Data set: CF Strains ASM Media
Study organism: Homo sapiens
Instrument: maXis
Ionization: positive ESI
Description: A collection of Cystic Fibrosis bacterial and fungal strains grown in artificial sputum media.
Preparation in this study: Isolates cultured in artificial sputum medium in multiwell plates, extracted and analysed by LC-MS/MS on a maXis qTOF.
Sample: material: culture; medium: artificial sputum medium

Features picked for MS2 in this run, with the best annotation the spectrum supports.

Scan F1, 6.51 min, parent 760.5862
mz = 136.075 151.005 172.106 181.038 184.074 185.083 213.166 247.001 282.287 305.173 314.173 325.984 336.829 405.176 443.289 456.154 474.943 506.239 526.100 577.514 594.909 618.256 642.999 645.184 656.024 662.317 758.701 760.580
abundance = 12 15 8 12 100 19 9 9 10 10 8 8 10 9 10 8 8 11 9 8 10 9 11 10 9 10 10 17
ann = [C8H10NO+] - - - - - - - - [C18H25O4+] - - - - - - - - - - - - - - - - - [C42H83NO8P+ (precursor)]
Best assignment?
Level 3: PC 34:1 | C42H82NO8P | [M+H]+. Only the total of carbons and double bonds is known.

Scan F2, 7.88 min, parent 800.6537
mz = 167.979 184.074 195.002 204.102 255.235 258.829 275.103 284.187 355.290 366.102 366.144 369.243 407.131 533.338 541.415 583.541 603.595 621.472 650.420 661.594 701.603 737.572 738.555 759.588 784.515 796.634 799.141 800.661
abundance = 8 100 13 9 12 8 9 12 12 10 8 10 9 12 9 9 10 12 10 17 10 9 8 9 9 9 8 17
ann = - - - [C12H14NO2+] - - [C12H20O5P+] [C15H26NO4+] - - - - - - - - - - - - - - - - - - - [C46H91NO7P+ (precursor)]
What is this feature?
[M+H]+ of PC O-38:2, C46H90NO7P (rule-based lipid annotation).

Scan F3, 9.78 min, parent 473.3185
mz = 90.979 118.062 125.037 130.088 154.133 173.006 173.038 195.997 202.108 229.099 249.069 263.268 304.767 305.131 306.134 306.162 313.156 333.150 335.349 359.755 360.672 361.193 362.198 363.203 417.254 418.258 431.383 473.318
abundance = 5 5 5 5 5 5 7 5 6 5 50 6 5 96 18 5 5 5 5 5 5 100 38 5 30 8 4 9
ann = - - [C3H10O3P+] - - - - - - [C11H18O3P+] - - - [C17H22O3P+] - - - - - - - [C21H30O3P+] - - [C25H38O3P+ (C4H8 lost)] - - [C29H46O3P+ (precursor)]
What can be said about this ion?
Ion C29H46O3P+, likely [M+H]+ of C29H45O3P; structure open.
Structure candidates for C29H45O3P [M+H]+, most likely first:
  CC(C)(C)c1ccc(OP(C)(=O)Oc2ccc(C(C)(C)C)cc2C(C)(C)C)c(C(C)(C)C)c1, p=0.25
  bis(2,4-ditert-butylphenyl) methyl phosphite, COP(Oc1ccc(C(C)(C)C)cc1C(C)(C)C)Oc1ccc(C(C)(C)C)cc1C(C)(C)C, p=0.14
  Cc1cc(C(C)(C)C)c(OP(O)Oc2ccc(C(C)(C)C)cc2C(C)(C)C)c(C(C)(C)C)c1, p=0.11
  none of these, p=0.50

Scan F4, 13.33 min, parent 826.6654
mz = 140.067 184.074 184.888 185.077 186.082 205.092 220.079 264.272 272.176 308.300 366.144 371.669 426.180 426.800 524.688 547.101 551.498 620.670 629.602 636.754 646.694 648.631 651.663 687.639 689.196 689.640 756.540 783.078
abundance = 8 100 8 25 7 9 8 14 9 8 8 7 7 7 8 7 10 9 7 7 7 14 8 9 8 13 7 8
ann = - - - - - - - - - - - - - - - - - [C42H86NO+] - - - [C42H82NO3+] [C43H87O3+] [C42H88O4P+] - - - -
What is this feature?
Level 3: PC O-40:3 | C48H92NO7P | [M+H]+.
